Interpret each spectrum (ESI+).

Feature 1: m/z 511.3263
109.101, 100 "C8H13+" / 95.049, 25 "C6H7O+" / 107.086, 19 "C8H11+" / 169.086, 18 "C9H13O3+" / 109.065, 17 "C7H9O+" / 81.070, 17 "C6H9+" / 193.159, 16 "C13H21O+" / 93.070, 16 "C7H9+" / 123.117, 15 "C9H15+" / 121.101, 14 / 105.070, 14 "C8H9+" / 159.117, 13 "C12H15+" / 95.085, 13 "C7H11+" / 145.101, 12 / 141.091, 11 "C8H13O2+" / 151.112, 11 "C10H15O+" / 83.049, 11 "C5H7O+" / 119.086, 10 "C9H11+" / 137.060, 10 "C8H9O2+" / 135.080, 10 / 183.116, 10 "C14H15+" / 135.117, 10 "C10H15+" / 184.043, 9 / 187.111, 9 "C13H15O+" / 133.101, 9 / 203.107, 8 "C13H15O2+" / 229.123, 7 "C15H17O2+" / 131.086, 7 "C10H11+" / 219.138, 7 "C14H19O2+" / 177.164, 7 "C13H21+" / 225.164, 7 "C17H21+" / 161.133, 7 "C12H17+" / 201.128, 7 "C14H17O+" / 79.054, 6 "C6H7+" / 123.080, 6 "C8H11O+" / 163.112, 6 "C11H15O+"
-> Likely formula C28H46O8 ([M+H]+, ion C28H47O8+). RT 10.2 min.

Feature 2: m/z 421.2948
109.101, 100 "C8H13+" / 95.049, 88 "C6H7O+" / 151.112, 52 "C10H15O+" / 123.117, 51 "C9H15+" / 81.070, 47 "C6H9+" / 109.065, 41 "C7H9O+" / 159.117, 40 "C12H15+" / 145.101, 39 / 93.070, 36 "C7H9+" / 135.117, 34 "C10H15+" / 95.085, 34 "C7H11+" / 219.138, 34 "C14H19O2+" / 193.159, 34 "C13H21O+" / 107.085, 32 "C8H11+" / 121.101, 32 / 169.086, 25 "C9H13O3+" / 133.101, 25 / 105.070, 23 "C8H9+" / 137.060, 22 "C8H9O2+" / 119.086, 21 "C9H11+" / 187.112, 20 "C13H15O+" / 147.117, 17 "C11H15+" / 157.101, 17 "C12H13+" / 183.117, 16 "C14H15+" / 173.132, 14 "C13H17+" / 79.054, 14 "C6H7+" / 161.133, 14 "C12H17+" / 123.080, 13 "C8H11O+" / 135.081, 13 / 131.085, 13 "C10H11+" / 177.127, 12 "C12H17O+" / 97.065, 12 "C6H9O+" / 201.128, 12 "C14H17O+" / 91.054, 12 "C7H7+" / 171.117, 11 "C13H15+" / 161.096, 11 "C11H13O+"
-> Ion formula C25H41O5+; adduct and structure open. Likely class: Prenol lipids. RT 10.3 min.

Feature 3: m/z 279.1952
247.169, 100 "C16H23O2+" / 219.174, 57 "C15H23O+" / 229.159, 44 "C16H21O+" / 201.164, 19 "C15H21+" / 159.117, 16 "C12H15+" / 145.101, 16 / 189.127, 14 "C13H17O+" / 211.148, 13 "C16H19+" / 279.195, 10 "C17H27O3+ precursor" / 187.112, 9 / 191.106, 8 "C12H15O2+" / 149.096, 7 "C10H13O+" / 173.132, 7 "C13H17+" / 179.106, 7 "C11H15O2+" / 163.112, 7 "C11H15O+" / 173.096, 6 / 131.085, 6 "C10H11+" / 107.086, 6 "C8H11+" / 161.096, 6 "C11H13O+" / 119.085, 6 "C9H11+" / 133.101, 6 / 187.148, 6 "C14H19+" / 95.086, 5 "C7H11+" / 178.099, 5 / 121.101, 4 / 105.070, 4 "C8H9+" / 219.139, 4 "C14H19O2+" / 93.070, 4 "C7H9+" / 205.122, 4 / 177.091, 4 / 137.132, 4 / 135.080, 4 / 81.070, 3 / 175.112, 3 / 201.128, 3 / 83.049, 3
-> Ion formula C17H27O3+; adduct and structure open. RT 10.3 min.

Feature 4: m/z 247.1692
247.169, 100 "C16H23O2+ precursor" / 187.148, 21 "C14H19+" / 219.174, 20 "C15H23O+" / 145.101, 20 / 159.117, 17 "C12H15+" / 229.159, 16 "C16H21O+" / 173.132, 16 "C13H17+" / 187.112, 13 "C13H15O+" / 131.085, 12 "C10H11+" / 105.070, 11 "C8H9+" / 124.087, 11 / 173.096, 10 "C12H13O+" / 201.164, 10 "C15H21+" / 119.085, 8 "C9H11+" / 107.086, 8 "C8H11+" / 191.106, 7 "C12H15O2+" / 185.133, 7 "C14H17+" / 121.101, 7 / 133.101, 7 / 95.085, 7 "C7H11+" / 81.070, 6 "C6H9+" / 215.143, 6 "C15H19O+" / 177.091, 6 "C11H13O2+" / 147.116, 6 "C11H15+" / 211.148, 6 "C16H19+" / 161.133, 5 "C12H17+" / 93.070, 5 "C7H9+" / 163.112, 5 "C11H15O+" / 149.096, 5 "C10H13O+" / 159.080, 5 "C11H11O+" / 135.080, 5 / 135.117, 4 "C10H15+" / 189.127, 4 "C13H17O+" / 169.101, 4 "C13H13+" / 161.096, 4 "C11H13O+" / 109.101, 4 "C8H13+"
-> Ion formula C16H23O2+; adduct and structure open. Co-elutes with scan 3, which gives this ion as a fragment: possibly formed in the source. RT 10.3 min.

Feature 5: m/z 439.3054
109.101, 100 "C8H13+" / 95.049, 46 "C6H7O+" / 169.086, 44 "C9H13O3+" / 137.060, 24 "C8H9O2+" / 184.043, 21 / 81.070, 21 "C6H9+" / 109.065, 19 "C7H9O+" / 93.070, 19 "C7H9+" / 193.159, 16 "C13H21O+" / 107.086, 16 "C8H11+" / 159.117, 16 "C12H15+" / 95.086, 15 "C7H11+" / 141.091, 15 "C8H13O2+" / 123.117, 15 "C9H15+" / 121.101, 14 / 151.112, 14 "C10H15O+" / 226.089, 13 / 83.049, 13 "C5H7O+" / 145.101, 11 / 135.117, 10 "C10H15+" / 105.070, 10 "C8H9+" / 133.101, 10 / 119.086, 10 "C9H11+" / 177.128, 9 "C12H17O+" / 147.117, 8 "C11H15+" / 141.000, 8 / 183.117, 7 "C14H15+" / 175.112, 6 "C12H15O+" / 219.138, 6 "C14H19O2+" / 135.080, 6 / 103.039, 6 "C4H7O3+" / 99.081, 6 "C6H11O+" / 195.138, 6 "C12H19O2+" / 85.065, 6 "C5H9O+" / 187.112, 5 "C13H15O+" / 177.163, 5 "C13H21+"
-> Likely formula C25H42O6 ([M+H]+, ion C25H43O6+). RT 10.3 min.

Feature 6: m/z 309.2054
221.117, 100 "C13H17O3+" / 115.039, 90 "C5H7O3+" / 85.028, 84 "C4H5O2+" / 175.112, 33 "C12H15O+" / 253.143, 20 "C14H21O4+" / 193.122, 17 "C12H17O2+" / 203.107, 12 / 87.044, 12 "C4H7O2+" / 161.096, 12 "C11H13O+" / 309.206, 11 "C18H29O4+ precursor" / 165.055, 11 "C9H9O3+" / 133.101, 8 / 277.180, 6 "C17H25O3+" / 137.060, 5 "C8H9O2+" / 179.107, 4 "C11H15O2+" / 83.086, 4 / 249.185, 4 / 147.117, 4 / 119.085, 3 / 121.101, 3 / 137.096, 3 / 133.065, 2 / 259.169, 2 / 281.211, 2 / 157.101, 2 / 107.085, 2 / 151.112, 2 / 188.083, 2 / 197.081, 2 / 235.132, 1 / 177.127, 1 / 231.174, 1 / 95.085, 1 / 291.195, 1 / 109.101, 1 / 291.137, 1
-> Likely formula C18H28O4 ([M+H]+, ion C18H29O4+). RT 10.3 min.

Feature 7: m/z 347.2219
347.221, 100 "C21H31O4+ precursor" / 315.195, 64 "C20H27O3+" / 297.184, 48 "C20H25O2+" / 107.085, 45 "C8H11+" / 287.200, 41 "C19H27O2+" / 95.086, 41 "C7H11+" / 145.101, 39 / 119.085, 38 "C9H11+" / 173.133, 37 "C13H17+" / 133.101, 37 / 121.101, 36 / 171.117, 36 "C13H15+" / 159.117, 35 "C12H15+" / 185.133, 35 "C14H17+" / 269.189, 34 "C19H25O+" / 131.085, 33 "C10H11+" / 329.211, 33 "C21H29O3+" / 93.070, 32 "C7H9+" / 105.070, 31 "C8H9+" / 157.101, 31 "C12H13+" / 109.101, 28 "C8H13+" / 255.174, 28 "C18H23O+" / 81.070, 28 "C6H9+" / 311.200, 27 "C21H27O2+" / 173.096, 26 "C12H13O+" / 273.185, 25 "C18H25O2+" / 161.096, 25 "C11H13O+" / 213.127, 25 "C15H17O+" / 109.065, 24 "C7H9O+" / 255.138, 24 / 183.117, 23 "C14H15+" / 149.096, 23 "C10H13O+" / 95.049, 23 "C6H7O+" / 209.133, 22 / 315.158, 21 / 135.080, 21
-> Ion formula C21H31O4+; adduct and structure open. RT 10.3 min.

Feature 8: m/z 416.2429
416.244, 100 "C24H34NO5+ precursor" / 398.233, 98 "C24H32NO4+" / 191.179, 57 "C14H23+" / 95.086, 36 "C7H11+" / 354.243, 26 "C23H32NO2+" / 81.070, 25 "C6H9+" / 109.101, 25 "C8H13+" / 121.101, 23 / 316.154, 19 "C18H22NO4+" / 274.107, 19 "C15H16NO4+" / 137.132, 18 "C10H17+" / 135.117, 18 "C10H15+" / 107.085, 17 "C8H11+" / 380.224, 16 "C24H30NO3+" / 283.283, 15 / 262.107, 15 "C14H16NO4+" / 256.096, 14 "C15H14NO3+" / 119.085, 13 "C9H11+" / 93.070, 13 "C7H9+" / 214.087, 13 "C13H12NO2+" / 330.170, 13 "C19H24NO4+" / 123.117, 13 "C9H15+" / 292.117, 11 "C15H18NO5+" / 242.081, 10 "C14H12NO3+" / 133.101, 10 / 244.096, 9 "C14H14NO3+" / 159.117, 9 "C12H15+" / 372.255, 9 "C23H34NO3+" / 149.133, 9 "C11H17+" / 145.101, 8 / 147.117, 8 "C11H15+" / 143.086, 7 "C11H11+" / 208.060, 7 "C10H10NO4+" / 210.040, 7 "C9H8NO5+" / 155.071, 7 "C8H11O3+" / 105.070, 7 "C8H9+"
-> Ion formula C24H34NO5+; adduct and structure open. RT 10.3 min.

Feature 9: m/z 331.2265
257.190, 100 "C18H25O+" / 107.085, 82 "C8H11+" / 331.227, 68 "C21H31O3+ precursor" / 161.132, 30 "C12H17+" / 299.200, 28 "C20H27O2+" / 239.180, 27 "C18H23+" / 93.070, 25 "C7H9+" / 159.117, 22 "C12H15+" / 119.086, 22 "C9H11+" / 135.081, 21 / 173.132, 21 "C13H17+" / 201.127, 20 "C14H17O+" / 183.117, 19 "C14H15+" / 133.101, 18 / 167.107, 18 "C10H15O2+" / 157.101, 16 "C12H13+" / 313.216, 16 "C21H29O2+" / 197.132, 16 "C15H17+" / 95.086, 16 "C7H11+" / 187.148, 15 "C14H19+" / 121.101, 15 / 171.117, 15 "C13H15+" / 145.101, 15 / 105.070, 15 "C8H9+" / 299.163, 14 / 147.117, 14 "C11H15+" / 187.112, 14 "C13H15O+" / 81.070, 14 "C6H9+" / 189.127, 13 "C13H17O+" / 175.148, 13 "C13H19+" / 95.049, 12 "C6H7O+" / 161.096, 12 "C11H13O+" / 213.163, 12 "C16H21+" / 271.205, 12 "C19H27O+" / 169.101, 11 "C13H13+" / 199.148, 11 "C15H19+"
-> Ion formula C21H31O3+; adduct and structure open. RT 10.3 min.

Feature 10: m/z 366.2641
331.226, 100 "C21H31O3+" / 107.085, 98 "C8H11+" / 257.190, 38 "C18H25O+" / 123.117, 26 "C9H15+" / 167.107, 26 "C10H15O2+" / 135.080, 26 / 93.070, 26 "C7H9+" / 121.101, 24 / 153.091, 23 "C9H13O2+" / 299.200, 22 "C20H27O2+" / 95.086, 20 "C7H11+" / 173.132, 20 "C13H17+" / 133.101, 19 / 271.205, 19 "C19H27O+" / 109.101, 19 "C8H13+" / 119.086, 17 "C9H11+" / 105.070, 17 "C8H9+" / 81.070, 16 "C6H9+" / 239.179, 15 "C18H23+" / 159.117, 15 "C12H15+" / 161.133, 14 "C12H17+" / 157.101, 13 "C12H13+" / 171.117, 13 "C13H15+" / 145.101, 13 / 95.049, 12 "C6H7O+" / 141.127, 12 "C9H17O+" / 91.054, 12 "C7H7+" / 284.173, 12 / 313.216, 12 "C21H29O2+" / 85.065, 12 "C5H9O+" / 183.116, 12 "C14H15+" / 316.200, 11 / 187.148, 11 "C14H19+" / 187.111, 11 "C13H15O+" / 131.086, 11 "C10H11+" / 125.096, 11 "C8H13O+"
-> Ion formula C21H36NO4+; adduct and structure open. RT 10.3 min.

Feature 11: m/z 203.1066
161.096, 100 "C11H13O+" / 203.106, 50 "C13H15O2+ precursor" / 175.112, 20 "C12H15O+" / 133.101, 4 / 105.070, 4 / 147.080, 2 / 160.088, 2 / 146.072, 2 / 121.065, 2 / 133.065, 1 / 157.101, 1 / 119.086, 1
-> Ion formula C13H15O2+; adduct and structure open. RT 10.4 min.

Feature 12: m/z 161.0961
161.096, 100 "C11H13O+ precursor" / 133.101, 22 / 105.070, 22 "C8H9+" / 146.073, 7 "C10H10O+•" / 91.054, 4 "C7H7+" / 133.065, 3 / 131.085, 3 "C10H11+" / 121.065, 3 "C8H9O+" / 93.070, 2 "C7H9+" / 119.085, 2 "C9H11+" / 128.062, 2 / 143.085, 1 "C11H11+" / 117.070, 1 "C9H9+" / 79.054, 1 "C6H7+" / 118.078, 1 / 115.054, 1 "C9H7+" / 107.049, 1 "C7H7O+" / 131.049, 1 "C9H7O+" / 145.065, 1 "C10H9O+" / 103.054, 1 "C8H7+"
-> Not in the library, but it fragments like 4-Phenyl-3-buten-2-one (CC(=O)C=Cc1ccccc1) offset by +14.0157 = +CH2. Formula C11H12O, [M+H]+. Most simply one more CH2 (methylated form or homolog), position undetermined. Treat the relationship as a lead only. May be an in-source fragment of scan 11. RT 10.4 min.

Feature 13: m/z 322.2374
87.044, 100 "C4H7O2+" / 322.238, 54 "C19H32NO3+ precursor" / 278.191, 44 / 305.210, 25 "C19H29O3+" / 155.143, 20 "C10H19O+" / 185.154, 20 "C11H21O2+" / 81.070, 19 "C6H9+" / 290.183, 18 / 95.085, 18 "C7H11+" / 171.117, 17 "C13H15+" / 213.127, 17 / 286.217, 17 "C19H28NO+" / 123.117, 15 "C9H15+" / 131.086, 15 "C10H11+" / 107.086, 14 "C8H11+" / 109.101, 13 "C8H13+" / 185.132, 13 / 245.154, 13 "C16H21O2+" / 173.132, 12 "C13H17+" / 89.060, 11 / 83.086, 8 "C6H11+" / 93.070, 8 "C7H9+" / 105.070, 7 "C8H9+" / 121.101, 7 / 174.136, 7 / 118.050, 7 "C4H8NO3+" / 304.199, 7 / 205.195, 6 "C15H25+" / 287.200, 6 "C19H27O2+" / 149.096, 6 "C10H13O+" / 305.174, 6 / 119.086, 6 "C9H11+" / 258.155, 6 / 135.117, 6 "C10H15+" / 241.122, 6 / 230.162, 5
-> Ion formula C19H32NO3+; adduct and structure open. RT 10.4 min.

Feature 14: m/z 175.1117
175.111, 100 "C12H15O+ precursor" / 119.085, 22 "C9H11+" / 133.101, 19 / 105.070, 19 "C8H9+" / 88.022, 17 / 130.032, 13 / 160.088, 12 "C11H12O+•" / 147.117, 12 "C11H15+" / 151.939, 12 / 147.080, 10 "C10H11O+" / 157.101, 9 "C12H13+" / 133.064, 7 "C9H9O+" / 142.077, 7 "C11H10+•" / 91.054, 5 "C7H7+" / 129.070, 3 "C10H9+" / 146.072, 3 "C10H10O+•" / 134.071, 2 / 158.071, 2 / 121.065, 2 "C8H9O+" / 81.070, 2 "C6H9+" / 131.086, 2 "C10H11+" / 95.086, 2 "C7H11+" / 86.006, 1 / 133.928, 1 / 92.899, 1 / 87.044, 1 / 107.085, 1 "C8H11+" / 101.023, 1 / 121.876, 1 / 125.023, 1 / 93.069, 1 "C7H9+" / 139.038, 1 / 157.065, 1 / 111.044, 1
-> Ion formula C12H15O+; adduct and structure open. RT 10.4 min.

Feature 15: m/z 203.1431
203.143, 100 "C14H19O+ precursor" / 185.132, 27 "C14H17+" / 170.109, 10 "C13H14+•" / 157.101, 5 "C12H13+" / 161.096, 3 "C11H13O+" / 119.085, 3 "C9H11+" / 161.132, 3 "C12H17+" / 143.085, 1 "C11H11+" / 159.117, 1 "C12H15+" / 145.101, 1 / 156.093, 1 / 175.112, 1 / 133.101, 1 / 155.085, 1
-> Ion formula C14H19O+; adduct and structure open. RT 10.4 min.

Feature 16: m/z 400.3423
85.029, 100 "C4H5O2+" / 400.342, 53 "C23H46NO4+ precursor" / 226.180, 18 "C13H24NO2+" / 319.190, 9 / 269.153, 8 / 81.070, 7 "C6H9+" / 95.086, 7 "C7H11+" / 341.269, 7 "C20H37O4+" / 121.065, 6 "C8H9O+" / 109.101, 6 "C8H13+" / 271.153, 6 / 180.175, 5 "C12H22N+" / 287.164, 5 / 301.179, 5 / 133.101, 5 / 107.085, 5 "C8H11+" / 93.070, 5 "C7H9+" / 83.086, 5 "C6H11+" / 121.101, 5 / 333.206, 5 / 165.092, 4 "C10H13O2+" / 161.133, 4 "C12H17+" / 119.086, 4 / 131.085, 4 / 214.180, 4 / 145.101, 4 / 163.148, 4 / 144.102, 3 / 157.102, 3 / 273.185, 3 / 89.060, 3 / 251.142, 3 / 135.117, 3 / 173.132, 3 / 227.143, 3 / 97.101, 3
-> Level 3: CAR 16:0 | C23H45NO4 | [M+H]+. Branching and the place of the chain on the backbone are not determined. RT 10.4 min.

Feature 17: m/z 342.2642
155.143, 100 "C10H19O+" / 125.096, 43 "C8H13O+" / 137.132, 32 "C10H17+" / 99.080, 22 "C6H11O+" / 171.102, 12 "C9H15O3+" / 95.086, 11 "C7H11+" / 153.091, 9 "C9H13O2+" / 81.070, 6 "C6H9+" / 265.122, 5 / 97.101, 4 "C7H13+" / 307.132, 4 / 109.101, 3 / 275.200, 3 / 107.085, 3 / 121.101, 2 / 161.132, 2 / 133.101, 2 / 113.096, 2 / 147.117, 2 / 159.117, 2 / 187.148, 2 / 135.117, 2 / 93.070, 2 / 141.128, 2 / 123.117, 2 / 307.226, 2 / 311.221, 2 / 119.086, 2 / 83.086, 2 / 207.137, 1
-> Likely formula C19H32O4 ([M+NH4]+, ion C19H36NO4+). RT 10.4 min.

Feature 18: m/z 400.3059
271.154, 100 "C14H23O5+" / 85.029, 86 "C4H5O2+" / 199.073, 63 / 121.065, 49 "C8H9O+" / 212.165, 41 "C12H22NO2+" / 165.091, 36 "C10H13O2+" / 89.060, 34 / 200.076, 30 / 163.112, 28 "C11H15O+" / 319.190, 25 / 300.165, 22 / 101.096, 21 "C6H13O+" / 95.085, 21 "C7H11+" / 135.117, 21 "C10H15+" / 83.086, 21 "C6H11+" / 145.101, 21 / 121.101, 19 / 93.070, 19 "C7H9+" / 107.085, 18 "C8H11+" / 287.163, 16 / 119.086, 16 "C9H11+" / 269.152, 16 / 81.070, 15 "C6H9+" / 109.101, 15 "C8H13+" / 301.179, 13 / 159.117, 13 "C12H15+" / 171.138, 13 "C10H19O2+" / 143.010, 13 / 98.984, 12 / 157.101, 12 "C12H13+" / 183.117, 12 "C14H15+" / 351.219, 12 / 133.101, 12 / 125.096, 12 "C8H13O+" / 201.127, 12 "C14H17O+" / 333.206, 12
-> Ion formula C22H42NO5+; adduct and structure open. RT 10.4 min.

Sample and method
Source given for the study: environmental samples
MS platform: Q Exactive
Extract: solid phase extraction (PPL), methanol
Material: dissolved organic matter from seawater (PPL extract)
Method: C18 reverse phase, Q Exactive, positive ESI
Project: Lab ETNP 2017 and 2018
Repository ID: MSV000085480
